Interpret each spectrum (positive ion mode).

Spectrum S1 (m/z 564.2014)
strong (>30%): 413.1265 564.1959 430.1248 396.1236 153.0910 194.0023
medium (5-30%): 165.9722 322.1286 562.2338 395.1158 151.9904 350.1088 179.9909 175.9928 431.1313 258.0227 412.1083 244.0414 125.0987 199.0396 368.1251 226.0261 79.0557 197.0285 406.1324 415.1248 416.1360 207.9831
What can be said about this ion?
Not annotated. RT = 1.9 min

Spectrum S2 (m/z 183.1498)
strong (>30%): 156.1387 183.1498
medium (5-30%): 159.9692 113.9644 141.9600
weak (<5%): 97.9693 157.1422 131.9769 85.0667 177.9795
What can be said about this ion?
Likely formula C10H18N2O ([M+H]+, ion C10H19N2O+). Estimated probability 0.92. RT = 1.2 min.
Peaks: 183.1498 = precursor; 156.1387 = C9H18NO+ (loss of HCN)

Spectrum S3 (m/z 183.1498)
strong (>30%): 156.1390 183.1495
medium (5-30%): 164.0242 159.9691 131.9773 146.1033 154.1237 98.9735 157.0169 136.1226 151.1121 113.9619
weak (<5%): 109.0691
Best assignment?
Likely formula C10H18N2O ([M+H]+, ion C10H19N2O+). Estimated probability 0.92. RT = 2.9 min.
Peaks: 183.1495 = precursor; 156.1390 = C9H18NO+ (loss of HCN); 154.1237 = C9H16NO+ (loss of CH3N)

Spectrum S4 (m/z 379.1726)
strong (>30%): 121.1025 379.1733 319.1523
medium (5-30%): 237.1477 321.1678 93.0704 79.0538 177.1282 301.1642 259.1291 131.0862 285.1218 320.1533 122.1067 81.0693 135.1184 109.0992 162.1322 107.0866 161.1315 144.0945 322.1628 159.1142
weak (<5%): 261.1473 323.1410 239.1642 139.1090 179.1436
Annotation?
Likely formula C18H28O7 ([M+Na]+, ion C18H28NaO7+). Estimated probability 0.96. RT = 3.0 min.
Peaks: 379.1733 = precursor; 321.1678 = C16H26NaO5+ (loss of C2H2O2); 319.1523 = C16H24NaO5+ (loss of C2H4O2); 261.1473 = C14H22NaO3+; 239.1642 = C12H24NaO3+; 237.1477 = C12H22NaO3+; 177.1282 = C12H17O+; 135.1184 = C10H15+; 131.0862 = C10H11+; 121.1025 = C9H13+; 107.0866 = C8H11+; 93.0704 = C7H9+; 79.0538 = C6H7+

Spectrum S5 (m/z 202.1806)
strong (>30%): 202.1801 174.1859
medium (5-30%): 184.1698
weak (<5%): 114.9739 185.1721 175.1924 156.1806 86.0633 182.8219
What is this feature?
Likely formula C11H23NO2 ([M+H]+, ion C11H24NO2+). Estimated probability 0.97. RT = 3.1 min.
Peaks: 202.1801 = precursor; 184.1698 = C11H22NO+ (loss of H2O); 174.1859 = C10H24NO+ (loss of CO)
Structure candidates for C11H23NO2 [M+H]+, most likely first: CCCCCCCCN(C=O)CCO (in silico) 18%; something else 82%

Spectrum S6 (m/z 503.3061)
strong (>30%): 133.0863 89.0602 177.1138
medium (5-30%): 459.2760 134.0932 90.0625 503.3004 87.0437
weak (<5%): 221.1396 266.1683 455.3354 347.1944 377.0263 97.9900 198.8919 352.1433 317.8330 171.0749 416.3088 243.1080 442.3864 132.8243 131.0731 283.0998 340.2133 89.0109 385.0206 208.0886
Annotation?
C22H46O12, seen as [M+H]+; assigned to undecaethylene glycol, OCCOCCOCCOCCOCCOCCOCCOCCOCCOCCOCCO. Estimated probability 0.93. RT = 0.8 min.
Peaks: 221.1396 = C10H21O5+ (*CCOCCOCCOCCOCCO); 177.1138 = C8H17O4+ (*CCOCCOCCOCCO); 133.0863 = C6H13O3+ (*CCOCCOCCO); 89.0602 = C4H9O2+ (*CCOCCO); 87.0437 = C4H7O2+
Structure candidates for C22H46O12 [M+H]+, most likely first: undecaethylene glycol, OCCOCCOCCOCCOCCOCCOCCOCCOCCOCCOCCO 93%; something else 7%

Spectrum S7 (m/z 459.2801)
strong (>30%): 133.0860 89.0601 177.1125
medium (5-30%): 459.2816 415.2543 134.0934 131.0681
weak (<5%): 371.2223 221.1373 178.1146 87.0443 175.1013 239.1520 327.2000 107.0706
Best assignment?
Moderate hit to decaethylene glycol, OCCOCCOCCOCCOCCOCCOCCOCCOCCOCCO; C20H42O11 as [M+H]+. The formula is firmer than the structure. RT = 0.7 min.
Peaks: 459.2816 = precursor; 415.2543 = C18H39O10+ (loss of C2H4O); 177.1125 = C8H17O4+; 133.0860 = C6H13O3+; 107.0706 = C4H11O3+; 89.0601 = C4H9O2+; 87.0443 = C4H7O2+

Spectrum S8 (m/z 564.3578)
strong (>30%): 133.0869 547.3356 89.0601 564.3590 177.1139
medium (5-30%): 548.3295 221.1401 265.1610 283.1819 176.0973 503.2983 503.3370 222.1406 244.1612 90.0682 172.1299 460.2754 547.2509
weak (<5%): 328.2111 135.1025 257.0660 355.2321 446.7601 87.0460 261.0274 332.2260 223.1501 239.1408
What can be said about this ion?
Level 3: C24H50O13 | [M+NH4]+ | dodecaethylene glycol or isomer | OCCOCCOCCOCCOCCOCCOCCOCCOCCOCCOCCOCCO. RT = 1.0 min.
Peaks: 564.3590 = precursor; 547.3356 = C24H51O13+ (loss of NH3); 265.1610 = C19H21O+; 221.1401 = C10H21O5+; 177.1139 = C8H17O4+; 133.0869 = C6H13O3+; 89.0601 = C4H9O2+

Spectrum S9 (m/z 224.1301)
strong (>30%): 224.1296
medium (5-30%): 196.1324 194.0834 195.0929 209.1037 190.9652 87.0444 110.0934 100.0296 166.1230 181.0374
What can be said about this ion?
No confident match or formula. RT = 2.6 min

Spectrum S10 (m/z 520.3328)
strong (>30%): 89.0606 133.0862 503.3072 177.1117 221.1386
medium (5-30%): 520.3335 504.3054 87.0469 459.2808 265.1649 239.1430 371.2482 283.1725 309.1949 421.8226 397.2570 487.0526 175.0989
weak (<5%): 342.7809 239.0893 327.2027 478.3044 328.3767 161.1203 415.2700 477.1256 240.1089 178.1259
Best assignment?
C22H46O12, seen as [M+NH4]+; assigned to undecaethylene glycol, OCCOCCOCCOCCOCCOCCOCCOCCOCCOCCOCCO. Estimated probability 0.90. RT = 0.8 min.
Peaks: 520.3335 = precursor; 504.3054 = C21H46NO12+ (loss of CH4); 503.3072 = C22H47O12+ (loss of NH3); 459.2808 = C20H43O11+ (*OCCOCCOCCOCCOCCOCCOCCOCCOCCOCCO); 327.2027 = C14H31O8+ (*OCCOCCOCCOCCOCCOCCOCCO); 265.1649 = C12H25O6+ (*CCOCCOCCOCCOCCOCCO); 240.1089 = C8H18NO7+; 221.1386 = C10H21O5+ (*CCOCCOCCOCCOCCO); 133.0862 = C6H13O3+ (*CCOCCOCCO); 89.0606 = C4H9O2+ (*CCOCCO)
Structure candidates for C22H46O12 [M+NH4]+, most likely first: undecaethylene glycol, OCCOCCOCCOCCOCCOCCOCCOCCOCCOCCOCCO 90%; something else 10%

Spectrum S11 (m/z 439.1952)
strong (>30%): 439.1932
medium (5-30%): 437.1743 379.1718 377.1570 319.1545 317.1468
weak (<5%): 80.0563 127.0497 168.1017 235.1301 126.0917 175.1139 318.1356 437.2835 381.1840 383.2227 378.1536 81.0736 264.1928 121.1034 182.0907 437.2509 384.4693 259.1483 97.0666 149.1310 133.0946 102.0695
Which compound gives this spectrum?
Unknown. RT = 2.9 min

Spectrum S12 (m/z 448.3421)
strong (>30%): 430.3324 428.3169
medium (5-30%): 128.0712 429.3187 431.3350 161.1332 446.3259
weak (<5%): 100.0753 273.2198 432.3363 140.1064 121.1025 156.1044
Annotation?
The ion is C27H46NO4+. Estimated probability 1.00. RT = 2.9 min.
Peaks: 430.3324 = C27H44NO3+ (loss of H2O); 161.1332 = C12H17+; 128.0712 = C6H10NO2+; 100.0753 = C5H10NO+

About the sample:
Sample origin: Homo sapiens
Acquired on: maXis
Preparation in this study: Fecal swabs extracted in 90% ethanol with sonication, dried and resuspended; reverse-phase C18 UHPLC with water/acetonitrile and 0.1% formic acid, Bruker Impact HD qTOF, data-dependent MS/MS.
Material: feces (swab extract)
Extract: 90% ethanol
Title: AMG 500 09202016
Repository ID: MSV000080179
